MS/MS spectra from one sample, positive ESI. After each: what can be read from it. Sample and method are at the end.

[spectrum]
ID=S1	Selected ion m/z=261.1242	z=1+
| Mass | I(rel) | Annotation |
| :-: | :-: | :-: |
| 261.125 | 6 | C14H17N2O3+ (precursor) |
| 187.123 | 4 |  |
| 170.097 | 3 |  |
| 170.069 | 5 |  |
| 155.081 | 4 |  |
| 149.024 | 3 |  |
| 136.076 | 22 | C8H10NO+ |
| 120.081 | 100 | C8H10N+ |
| 119.049 | 3 |  |
| 114.055 | 16 | C5H8NO2+ |
| 113.071 | 3 |  |
| 107.049 | 14 | C7H7O+ |
| 103.054 | 2 |  |
| 98.060 | 10 | C5H8NO+ |
| 91.054 | 3 |  |
| 86.060 | 34 | C4H8NO+ |
| 70.065 | 31 | C4H8N+ |
| 68.049 | 24 | C4H6N+ |
Annotation: Likely formula C14H16N2O3 ([M+H]+, ion C14H17N2O3+). Retention time: 0.6 min.
Chance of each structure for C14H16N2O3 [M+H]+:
  cyclo(Phe-4-Hyp), O=C1C(Cc2ccccc2)N=C(O)C2CC(O)CN12, p=0.30
  cyclo(tyrosyl-prolyl), O=C1NC(Cc2ccc(O)cc2)C(=O)N2CCCC12, p=0.27
  cyclo(-L-Phe-D-6-Hyp), O=C1C(Cc2ccccc2)N=C(O)C2(O)CCCN12, p=0.09
  O=C1NC(Cc2ccccc2)C(=O)N2CCC(O)C12, p=0.03
  other, p=0.31

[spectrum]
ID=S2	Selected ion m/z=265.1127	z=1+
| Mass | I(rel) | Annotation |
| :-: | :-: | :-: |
| 265.113 | 11 | C12H17N4OS+ (precursor) |
| 181.055 | 4 | C7H9N4S+ (C5H8O lost) |
| 150.090 | 21 | C7H10N4+• |
| 149.082 | 100 | C7H9N4+ |
| 144.048 | 34 | C6H10NOS+ |
| 126.037 | 4 | C6H8NS+ |
| 123.079 | 26 | C6H9N3+• |
| 122.071 | 75 | C6H8N3+ |
| 117.037 | 7 | C5H9OS+ |
| 108.056 | 3 |  |
| 102.037 | 2 |  |
| 97.101 | 3 |  |
| 95.085 | 3 |  |
| 93.070 | 3 |  |
| 83.086 | 2 |  |
| 81.070 | 3 |  |
| 81.045 | 47 | C4H5N2+ |
| 69.070 | 4 |  |
| 67.054 | 4 | C5H7+ |
| 59.060 | 5 | C2H7N2+ |
| 55.054 | 3 |  |
Annotation: The ion is C12H17N4OS+. Retention time: 0.6 min.

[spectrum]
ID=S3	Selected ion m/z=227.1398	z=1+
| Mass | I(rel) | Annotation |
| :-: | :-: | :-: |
| 227.140 | 11 | C11H19N2O3+ (precursor) |
| 199.145 | 3 | C10H19N2O2+ (CO lost) |
| 181.134 | 5 | C10H17N2O+ (CH2O2 lost) |
| 153.139 | 10 | C9H17N2+ (C2H2O3 lost) |
| 136.112 | 5 | C9H14N+ (C2H5NO3 lost) |
| 124.112 | 5 | C8H14N+ |
| 114.091 | 7 | C6H12NO+ |
| 114.055 | 20 | C5H8NO2+ |
| 86.096 | 100 | C5H12N+ |
| 86.060 | 66 | C4H8NO+ |
| 72.044 | 4 | C3H6NO+ |
| 70.065 | 11 | C4H8N+ |
| 69.070 | 4 | C5H9+ |
| 68.049 | 48 | C4H6N+ |
| 67.054 | 3 | C5H7+ |
| 58.065 | 2 | C3H8N+ |
Annotation: C11H18N2O3, [M+H]+: cyclo(L-Leu-L-4-Hyp) or an isomer (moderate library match). CC(C)CC1NC(=O)C2CC(O)CN2C1=O. Retention time: 0.6 min.

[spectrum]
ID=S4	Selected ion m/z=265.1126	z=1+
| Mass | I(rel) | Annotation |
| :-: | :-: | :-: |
| 265.113 | 12 | C12H17N4OS+ (precursor) |
| 250.038 | 3 |  |
| 234.092 | 2 |  |
| 181.055 | 5 | C7H9N4S+ (C5H8O lost) |
| 167.093 | 3 |  |
| 150.090 | 21 | C7H10N4+• |
| 149.082 | 100 | C7H9N4+ |
| 144.048 | 35 | C6H10NOS+ |
| 126.037 | 3 |  |
| 123.079 | 32 | C6H9N3+• |
| 122.071 | 77 | C6H8N3+ |
| 117.037 | 7 | C5H9OS+ |
| 112.087 | 3 |  |
| 95.085 | 4 |  |
| 83.085 | 4 |  |
| 83.049 | 3 |  |
| 81.070 | 4 | C6H9+ |
| 81.045 | 42 | C4H5N2+ |
| 69.070 | 6 | C5H9+ |
| 59.060 | 3 |  |
| 57.070 | 3 |  |
| 55.054 | 6 | C4H7+ |
Annotation: The ion is C12H17N4OS+. Retention time: 0.6 min.

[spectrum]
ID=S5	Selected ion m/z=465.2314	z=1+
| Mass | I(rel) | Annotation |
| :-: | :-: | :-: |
| 465.230 | 25 | C17H33N6O9+ (precursor) |
| 359.120 | 4 |  |
| 334.209 | 12 | C13H28N5O5+ |
| 247.177 | 17 | C10H23N4O3+ |
| 229.166 | 5 | C10H21N4O2+ |
| 219.061 | 6 | C7H11N2O6+ |
| 218.077 | 3 |  |
| 212.140 | 3 |  |
| 201.051 | 8 | C7H9N2O5+ |
| 200.139 | 4 | C9H18N3O2+ |
| 191.066 | 14 | C6H11N2O5+ |
| 173.056 | 9 | C6H9N2O4+ |
| 159.076 | 3 |  |
| 146.045 | 3 |  |
| 131.082 | 10 | C5H11N2O2+ |
| 114.055 | 6 | C5H8NO2+ |
| 113.071 | 23 | C5H9N2O+ |
| 89.107 | 41 | C4H13N2+ |
| 86.060 | 25 | C4H8NO+ |
| 72.081 | 100 | C4H10N+ |
| 70.065 | 3 |  |
| 68.049 | 8 | C4H6N+ |
Annotation: Likely formula C17H32N6O9 ([M+H]+, ion C17H33N6O9+). Likely class: Carboxylic acids and derivatives. Retention time: 0.7 min.
Chance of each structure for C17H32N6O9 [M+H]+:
  NCCCCNC(=O)C(CCCN(O)C=O)NC(=O)C(CO)NC(=O)C(N)C(O)C(=O)O (in silico), p=0.17
  other, p=0.83

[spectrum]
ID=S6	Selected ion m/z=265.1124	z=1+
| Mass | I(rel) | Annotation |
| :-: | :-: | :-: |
| 151.098 | 3 |  |
| 146.044 | 19 |  |
| 145.052 | 2 |  |
| 124.087 | 8 | C6H10N3+ |
| 124.078 | 3 |  |
| 123.078 | 8 |  |
| 122.071 | 100 | C6H8N3+ |
| 84.044 | 2 |  |
| 81.045 | 13 | C4H5N2+ |
| 72.081 | 3 |  |
| 70.065 | 4 | C4H8N+ |
Annotation: The ion is C12H17N4OS+. Retention time: 0.7 min.

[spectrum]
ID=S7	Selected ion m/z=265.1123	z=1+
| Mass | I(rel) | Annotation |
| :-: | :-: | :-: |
| 265.114 | 2 | C12H17N4OS+ (precursor) |
| 207.061 | 2 |  |
| 149.084 | 2 |  |
| 144.049 | 48 |  |
| 122.072 | 100 | C6H8N3+ |
| 81.045 | 35 | C4H5N2+ |
| 59.061 | 3 |  |
Annotation: Putatively Thiamine (C12H17N4OS, [M]+): Cc1ncc(C[n+]2csc(CCO)c2C)c(=N)[nH]1. Retention time: 0.8 min.

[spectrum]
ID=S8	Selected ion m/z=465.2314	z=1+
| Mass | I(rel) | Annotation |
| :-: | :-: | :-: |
| 465.231 | 25 | C17H33N6O9+ (precursor) |
| 359.120 | 4 |  |
| 334.209 | 12 | C13H28N5O5+ |
| 247.177 | 18 | C10H23N4O3+ |
| 229.167 | 5 | C10H21N4O2+ |
| 219.062 | 6 |  |
| 218.078 | 3 |  |
| 212.140 | 3 |  |
| 201.051 | 9 | C7H9N2O5+ |
| 200.140 | 5 | C9H18N3O2+ |
| 200.103 | 3 |  |
| 191.067 | 14 | C6H11N2O5+ |
| 173.056 | 8 |  |
| 159.077 | 3 |  |
| 146.045 | 3 |  |
| 131.082 | 10 | C5H11N2O2+ |
| 114.055 | 5 | C5H8NO2+ |
| 113.071 | 22 | C5H9N2O+ |
| 89.107 | 39 | C4H13N2+ |
| 86.060 | 25 | C4H8NO+ |
| 72.081 | 100 | C4H10N+ |
| 68.050 | 8 | C4H6N+ |
Annotation: Likely formula C17H32N6O9 ([M+H]+, ion C17H33N6O9+). Likely class: Carboxylic acids and derivatives. Retention time: 0.8 min.
Chance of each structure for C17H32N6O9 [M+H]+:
  NCCCCNC(=O)C(CCCN(O)C=O)NC(=O)C(CO)NC(=O)C(N)C(O)C(=O)O (in silico), p=0.17
  other, p=0.83

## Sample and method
Organism or sample type: Burkholderia
Acquired on: Orbitrap ID-X
Method: Orbitrap ID-X LC-MS/MS
Extract: XAD resin
Project: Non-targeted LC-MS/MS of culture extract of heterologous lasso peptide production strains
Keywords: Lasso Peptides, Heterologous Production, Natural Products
